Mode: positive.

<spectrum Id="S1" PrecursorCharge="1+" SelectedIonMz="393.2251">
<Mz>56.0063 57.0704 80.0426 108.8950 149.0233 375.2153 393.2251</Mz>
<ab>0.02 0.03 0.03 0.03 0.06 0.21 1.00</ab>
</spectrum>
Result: C20H34NaO6+; most likely C20H34O6 as [M+Na]+. No structure assigned. Estimated probability 0.94. RT 230 s.
Assigned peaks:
57.0704 C4H9+
149.0233 C8H5O3+
375.2153 C20H32NaO5+
393.2251 precursor
Possible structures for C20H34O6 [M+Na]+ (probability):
6-keto-PGF1a, CCCCCC(O)C=CC1C(O)CC(O)C1CC(=O)CCCCC(=O)O (29%)
Kalmanol, CC1(O)CC2(O)CC(O)C3(O)C(CC(O)C3(C)C)C(C)(O)C3CCC1C32 (7%)
grayanotoxin III, CC1(O)CC23CC(O)C4(O)C(CC(O)C4(C)C)C(C)(O)C2CCC1C3O (5%)
not listed (59%)

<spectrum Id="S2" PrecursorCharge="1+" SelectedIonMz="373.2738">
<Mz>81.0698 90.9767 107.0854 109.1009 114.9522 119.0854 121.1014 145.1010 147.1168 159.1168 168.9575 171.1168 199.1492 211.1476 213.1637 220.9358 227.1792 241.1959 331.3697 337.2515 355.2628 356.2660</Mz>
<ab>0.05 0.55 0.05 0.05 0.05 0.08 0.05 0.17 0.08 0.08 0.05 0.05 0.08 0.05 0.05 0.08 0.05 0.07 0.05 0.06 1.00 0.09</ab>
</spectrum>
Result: The ion is C24H37O3+. Possibly formed in the source. Estimated probability 1.00. RT 259 s.
Assigned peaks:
81.0698 C6H9+
107.0854 C8H11+
109.1009 C8H13+
119.0854 C9H11+
121.1014 C9H13+
145.1010 C11H13+
147.1168 C11H15+
159.1168 C12H15+
171.1168 C13H15+
199.1492 C15H19+
211.1476 C16H19+
213.1637 C16H21+
227.1792 C17H23+
241.1959 C18H25+
355.2628 C24H35O2+

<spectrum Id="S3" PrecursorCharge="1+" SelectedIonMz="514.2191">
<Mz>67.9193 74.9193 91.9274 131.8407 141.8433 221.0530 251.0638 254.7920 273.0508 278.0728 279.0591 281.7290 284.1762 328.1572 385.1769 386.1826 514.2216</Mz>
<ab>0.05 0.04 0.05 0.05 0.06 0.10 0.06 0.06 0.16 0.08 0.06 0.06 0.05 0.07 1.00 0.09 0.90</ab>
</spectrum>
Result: C21H37N3NaO8S+; most likely C21H37N3O8S as [M+Na]+. No structure assigned. Class: Carboxylic acids and derivatives. Estimated probability 0.95. RT 261 s.
Assigned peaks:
221.0530 C8H10N2NaO4+
284.1762 C12H27N3NaOS+
328.1572 C16H26NO4S+
385.1769 C16H30N2NaO5S+
514.2216 precursor

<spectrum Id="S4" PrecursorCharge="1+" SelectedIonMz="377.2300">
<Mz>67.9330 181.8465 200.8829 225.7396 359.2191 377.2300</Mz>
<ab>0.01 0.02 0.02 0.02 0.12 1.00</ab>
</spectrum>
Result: The ion is C20H34NaO5+. Estimated probability 0.96. RT 263 s.
Assigned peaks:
359.2191 C20H32NaO4+
377.2300 precursor
